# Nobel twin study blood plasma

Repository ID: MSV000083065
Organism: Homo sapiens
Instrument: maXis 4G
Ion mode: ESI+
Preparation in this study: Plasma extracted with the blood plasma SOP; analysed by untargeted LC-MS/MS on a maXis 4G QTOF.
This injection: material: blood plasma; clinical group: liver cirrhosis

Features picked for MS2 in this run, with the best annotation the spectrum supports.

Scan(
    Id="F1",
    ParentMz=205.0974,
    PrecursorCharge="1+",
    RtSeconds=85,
    peak_list=[(188.070, 1000, "C11H10NO2+"), (146.060, 389, "C9H8NO+"), (118.065, 210, "C8H8N+"), (205.098, 178, "precursor"), (159.092, 157, "C10H11N2+"), (170.060, 133, "C11H8NO+"), (144.082, 129), (132.083, 120), (189.076, 119), (142.065, 85, "C10H8N+"), (130.064, 64, "C9H8N+"), (143.073, 53), (147.058, 53), (145.083, 38), (115.050, 30, "C4H7N2O2+"), (142.984, 24), (182.034, 22), (154.061, 21), (176.988, 21), (176.035, 21), (162.006, 20)]
)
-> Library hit: Tryptophan; C11H12N2O2; [M+H]+; NC(Cc1c[nH]c2ccccc12)C(=O)O. The isomer O=C(O)CNCc1c[nH]c2ccccc12 fits about as well.

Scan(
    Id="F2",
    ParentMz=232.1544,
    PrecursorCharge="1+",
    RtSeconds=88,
    peak_list=[(232.157, 1000), (85.029, 607, "C4H5O2+"), (173.079, 222), (144.102, 110, "C7H14NO2+"), (84.957, 73), (143.996, 57), (220.061, 53), (165.049, 52), (90.976, 50), (186.091, 50), (131.927, 48), (196.894, 48), (130.058, 46), (202.070, 46), (125.988, 45), (149.014, 43), (172.023, 43), (190.963, 43), (203.939, 43), (127.964, 42), (161.026, 42), (212.016, 42), (83.011, 41), (87.035, 41), (118.059, 38), (125.970, 38), (170.091, 38), (118.084, 37), (132.993, 32), (171.012, 24), (152.112, 22), (105.001, 20), (161.008, 20), (111.079, 17)]
)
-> Fragments are those of a acylcarnitine. Mass fits CAR 4:0, C11H21NO4, as [M+H]+.

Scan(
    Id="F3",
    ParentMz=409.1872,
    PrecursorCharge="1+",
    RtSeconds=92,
    peak_list=[(188.071, 1000, "C11H10NO2+"), (205.097, 742, "C11H13N2O2+"), (146.060, 311, "C9H8NO+"), (207.110, 62), (206.100, 61), (144.078, 56), (189.077, 45), (118.066, 42), (132.084, 42), (159.092, 42), (147.059, 37), (145.081, 37), (205.065, 37), (143.066, 35), (120.076, 29), (203.119, 26), (251.040, 25), (142.065, 24), (117.053, 21), (137.060, 21), (171.035, 21), (330.905, 21), (209.001, 21), (317.099, 21), (121.080, 20), (217.015, 20)]
)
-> The ion is C22H25N4O4+.

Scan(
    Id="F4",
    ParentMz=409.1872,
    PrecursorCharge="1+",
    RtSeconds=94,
    peak_list=[(188.070, 1000, "C11H10NO2+"), (205.098, 949, "C11H13N2O2+"), (146.060, 255, "C9H8NO+"), (189.074, 176), (206.099, 120), (147.064, 61), (144.080, 58, "C10H10N+"), (159.092, 53, "C10H11N2+"), (118.064, 36), (207.106, 28), (170.055, 23), (188.034, 23), (132.079, 22), (142.067, 21)]
)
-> The ion is C22H25N4O4+.

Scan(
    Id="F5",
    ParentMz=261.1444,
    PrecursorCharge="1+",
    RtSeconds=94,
    peak_list=[(261.146, 1000, "precursor"), (86.096, 643, "C5H12N+"), (132.102, 617, "C6H14NO2+"), (84.044, 223, "C4H6NO+"), (198.111, 198), (244.119, 173), (170.117, 89, "C9H16NO2+"), (130.051, 80), (133.105, 52), (87.099, 47), (169.089, 45), (245.126, 38), (146.065, 37), (203.056, 35), (123.122, 28), (211.026, 28), (135.949, 28), (113.060, 27), (233.039, 26), (251.054, 26), (143.068, 26), (199.122, 26), (86.059, 22, "C4H8NO+"), (191.128, 22), (243.130, 22), (156.063, 21), (215.141, 21), (106.994, 20), (114.059, 20), (171.058, 20), (142.050, 19, "C6H8NO3+"), (242.029, 19), (97.063, 18), (173.035, 18), (200.122, 18), (202.112, 17)]
)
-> Level 2: gamma-Glutamylleucine | C11H20N2O5 | [M+H]+ | C(CC(N)C(=O)O)C(O)=NC(CC(C)C)C(=O)O No standard was run, so an isomer is possible.

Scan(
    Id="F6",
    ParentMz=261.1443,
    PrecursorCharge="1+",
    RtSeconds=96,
    peak_list=[(261.144, 1000, "precursor"), (132.102, 715, "C6H14NO2+"), (86.095, 372, "C5H12N+"), (244.119, 197), (84.044, 166, "C4H6NO+"), (198.113, 104, "C10H16NO3+"), (130.048, 62), (87.101, 25), (133.105, 24), (142.047, 22), (83.059, 16), (188.004, 16), (146.061, 15), (244.080, 15)]
)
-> gamma-Glutamylleucine, C11H20N2O5, [M+H]+, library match (level 2). SMILES CC(C)CC(N=C(O)CCC(N)C(=O)O)C(=O)O No standard was run, so an isomer is possible. (Organic acids and derivatives > Carboxylic acids and derivatives)

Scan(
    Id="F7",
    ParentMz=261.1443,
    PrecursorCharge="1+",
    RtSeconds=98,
    peak_list=[(261.143, 1000, "precursor"), (132.101, 702, "C6H14NO2+"), (86.096, 268, "C5H12N+"), (244.118, 166, "C11H18NO5+"), (198.112, 86, "C10H16NO3+"), (84.045, 60, "C4H6NO+"), (130.050, 60, "C5H8NO3+"), (243.136, 48), (142.049, 35, "C6H8NO3+"), (133.104, 16), (199.116, 16), (86.062, 14)]
)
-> [M+H]+, C11H20N2O5, CC(C)CC(N=C(O)CCC(N)C(=O)O)C(=O)O, gamma-Glutamylleucine [level 2] No standard was run, so an isomer is possible.

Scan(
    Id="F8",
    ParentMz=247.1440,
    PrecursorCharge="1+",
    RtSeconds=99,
    peak_list=[(188.070, 1000, "C11H10NO2+"), (146.060, 395, "C9H8NO+"), (247.143, 282, "precursor"), (118.065, 102, "C8H8N+"), (144.078, 84), (189.075, 82), (147.064, 60), (170.059, 53, "C11H8NO+"), (143.071, 27)]
)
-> The ion is C14H19N2O2+. Likely class: Carboxylic acids and derivatives.

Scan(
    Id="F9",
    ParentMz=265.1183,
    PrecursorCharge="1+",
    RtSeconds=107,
    peak_list=[(130.050, 1000, "C5H8NO3+ (*C(CCC(N)=O)C(=O)O)"), (265.119, 370, "precursor"), (147.077, 182, "C5H11N2O3+ (*NC(CCC(N)=O)C(=O)O)"), (129.065, 123, "C5H9N2O2+"), (136.076, 113, "C8H10NO+ (*NC(=O)Cc1ccccc1)"), (131.052, 90), (248.091, 78, "C13H14NO4+"), (247.108, 57), (84.043, 54), (219.114, 53), (91.052, 39), (83.059, 27), (220.100, 27), (102.056, 21), (223.012, 21)]
)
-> [M+H]+ of C13H16N2O4: Phenylacetylglutamine, NC(=O)CCC(NC(=O)Cc1ccccc1)C(=O)O. Likely class: Carboxylic acids and derivatives.
Possible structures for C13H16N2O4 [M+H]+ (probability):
Phenylacetylglutamine, NC(=O)CCC(NC(=O)Cc1ccccc1)C(=O)O: 0.93
none of these: 0.07

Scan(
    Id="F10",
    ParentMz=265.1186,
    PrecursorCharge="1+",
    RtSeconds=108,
    peak_list=[(130.050, 1000, "C5H8NO3+ (*C(CCC(N)=O)C(=O)O)"), (265.120, 356, "precursor"), (129.067, 207), (147.075, 115, "C5H11N2O3+ (*NC(CCC(N)=O)C(=O)O)"), (136.075, 108, "C8H10NO+ (*NC(=O)Cc1ccccc1)"), (91.053, 91, "C7H7+ benzyl/tropylium"), (248.094, 88), (131.053, 78), (84.044, 72, "C4H6NO+"), (247.107, 52, "C13H15N2O3+"), (85.027, 36), (123.048, 31), (191.016, 29), (148.082, 24), (220.100, 22), (219.112, 21, "C12H15N2O2+"), (101.070, 20, "C4H9N2O+")]
)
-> Neutral formula C13H16N2O4 ([M+H]+); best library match Phenylacetylglutamine, SMILES NC(=O)CCC(NC(=O)Cc1ccccc1)C(=O)O. Compound class: Organic acids and derivatives > Carboxylic acids and derivatives.

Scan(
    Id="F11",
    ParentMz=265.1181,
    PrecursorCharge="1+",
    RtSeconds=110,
    peak_list=[(130.050, 1000, "C5H8NO3+ (*C(CCC(N)=O)C(=O)O)"), (265.118, 279, "precursor"), (147.077, 191, "C5H11N2O3+ (*NC(CCC(N)=O)C(=O)O)"), (84.044, 153, "C4H6NO+"), (129.066, 136, "C5H9N2O2+"), (136.074, 93, "C8H10NO+ (*NC(=O)Cc1ccccc1)"), (91.054, 92, "C7H7+ benzyl/tropylium"), (248.093, 80), (131.051, 62), (247.103, 57), (85.028, 28), (219.112, 25, "C12H15N2O2+")]
)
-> [M+H]+ of Phenylacetylglutamine (C13H16N2O4); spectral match. NC(=O)CCC(NC(=O)Cc1ccccc1)C(=O)O. Compound class: Organic acids and derivatives / Carboxylic acids and derivatives.

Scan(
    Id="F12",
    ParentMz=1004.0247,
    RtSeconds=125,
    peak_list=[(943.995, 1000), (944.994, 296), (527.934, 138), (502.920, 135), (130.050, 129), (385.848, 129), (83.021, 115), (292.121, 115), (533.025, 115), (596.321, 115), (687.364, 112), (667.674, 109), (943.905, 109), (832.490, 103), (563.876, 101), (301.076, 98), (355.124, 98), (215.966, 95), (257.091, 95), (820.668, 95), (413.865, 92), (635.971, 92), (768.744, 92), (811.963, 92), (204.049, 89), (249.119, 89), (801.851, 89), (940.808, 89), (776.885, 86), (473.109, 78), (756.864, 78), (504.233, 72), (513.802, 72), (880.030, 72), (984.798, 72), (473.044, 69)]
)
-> Unassigned.

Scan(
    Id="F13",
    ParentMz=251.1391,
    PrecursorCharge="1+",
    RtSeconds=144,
    peak_list=[(108.080, 1000, "C7H10N+ (*NCc1ccccc1)"), (91.054, 775, "C7H7+ benzyl/tropylium"), (116.070, 494, "C5H10NO2+ (*C(COC)NC(C)=O)"), (144.066, 202, "C6H10NO3+ (*C(=O)C(COC)NC(C)=O)"), (109.083, 129), (92.059, 78), (251.135, 75), (177.104, 62), (209.132, 61), (219.119, 57), (117.071, 33), (115.057, 24), (158.926, 24), (210.093, 23), (230.052, 22), (167.995, 21)]
)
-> Level 2: Lacosamide | C13H18N2O3 | [M+H]+ | COCC(NC(C)=O)C(=O)NCc1ccccc1. Compound class: Carboxylic acids and derivatives.

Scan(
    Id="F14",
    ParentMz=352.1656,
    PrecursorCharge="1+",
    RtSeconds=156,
    peak_list=[(352.167, 1000, "precursor"), (120.081, 763, "C8H10N+"), (188.070, 541, "C11H10NO2+"), (205.097, 476, "C11H13N2O2+"), (146.063, 103), (144.079, 61), (121.088, 59), (175.090, 48), (189.067, 46), (170.058, 44), (206.100, 41), (130.063, 40), (159.090, 39), (280.037, 37), (208.978, 31), (332.226, 30), (123.117, 29), (150.975, 29), (132.082, 28), (132.104, 27), (207.069, 27), (147.084, 26), (348.922, 26), (172.863, 25), (130.975, 24), (244.104, 24), (335.137, 24), (95.084, 23), (120.058, 23), (299.970, 23), (167.102, 22), (190.069, 22), (284.181, 22), (117.055, 21), (140.067, 21), (177.125, 21)]
)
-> [M+H]+ of C20H21N3O3: H-phe-trp-oh, NC(Cc1ccccc1)C(=O)NC(Cc1c[nH]c2ccccc12)C(=O)O, or an isomer much like it. Likely class: Carboxylic acids and derivatives.
Possible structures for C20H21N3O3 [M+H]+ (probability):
H-phe-trp-oh, NC(Cc1ccccc1)C(=O)NC(Cc1c[nH]c2ccccc12)C(=O)O: 0.47
none of these: 0.53

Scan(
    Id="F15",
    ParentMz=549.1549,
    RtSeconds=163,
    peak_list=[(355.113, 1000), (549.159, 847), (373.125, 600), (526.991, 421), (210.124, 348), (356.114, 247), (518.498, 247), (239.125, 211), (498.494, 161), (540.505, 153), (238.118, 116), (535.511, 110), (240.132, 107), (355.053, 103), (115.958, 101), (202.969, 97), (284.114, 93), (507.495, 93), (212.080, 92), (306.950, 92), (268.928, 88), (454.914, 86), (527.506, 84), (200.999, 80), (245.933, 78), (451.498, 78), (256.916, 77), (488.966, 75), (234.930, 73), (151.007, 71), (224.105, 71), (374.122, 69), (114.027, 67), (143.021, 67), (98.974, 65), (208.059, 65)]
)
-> Not annotated.

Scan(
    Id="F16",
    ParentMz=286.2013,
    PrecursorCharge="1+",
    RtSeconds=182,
    peak_list=[(286.202, 1000, "precursor"), (85.028, 311, "C4H5O2+"), (227.130, 103), (144.098, 22), (172.022, 18), (229.125, 16), (263.084, 16), (86.030, 15), (225.974, 15), (226.998, 14), (143.094, 13), (123.118, 13), (132.101, 12), (120.089, 12), (150.138, 11), (176.012, 11), (220.914, 10), (245.066, 10), (239.074, 10), (149.020, 10), (176.959, 10), (191.061, 10), (263.989, 10), (280.989, 10), (125.096, 9), (81.070, 9), (184.164, 9), (185.105, 9), (226.062, 9), (220.029, 8), (267.056, 8), (213.014, 8), (270.016, 8), (83.081, 7), (159.116, 7), (226.971, 7)]
)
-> The ion is C15H28NO4+. Likely class: Fatty Acyls.

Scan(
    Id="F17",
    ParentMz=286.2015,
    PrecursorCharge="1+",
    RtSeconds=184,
    peak_list=[(286.202, 1000, "precursor"), (85.028, 290, "C4H5O2+"), (227.127, 89, "C12H19O4+"), (228.131, 12), (97.101, 10), (144.102, 8), (86.031, 8)]
)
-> The ion is C15H28NO4+. Likely class: Fatty Acyls.

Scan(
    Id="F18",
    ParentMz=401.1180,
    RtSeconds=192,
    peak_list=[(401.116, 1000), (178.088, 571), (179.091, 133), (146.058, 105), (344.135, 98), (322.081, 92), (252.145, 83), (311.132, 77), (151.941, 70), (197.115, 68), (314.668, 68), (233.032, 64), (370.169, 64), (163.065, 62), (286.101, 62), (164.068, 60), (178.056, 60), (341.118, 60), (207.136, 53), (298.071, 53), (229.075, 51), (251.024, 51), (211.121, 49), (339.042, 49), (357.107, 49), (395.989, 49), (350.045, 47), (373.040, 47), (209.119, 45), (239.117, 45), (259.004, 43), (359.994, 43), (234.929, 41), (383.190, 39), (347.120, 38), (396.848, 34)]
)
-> No annotation.
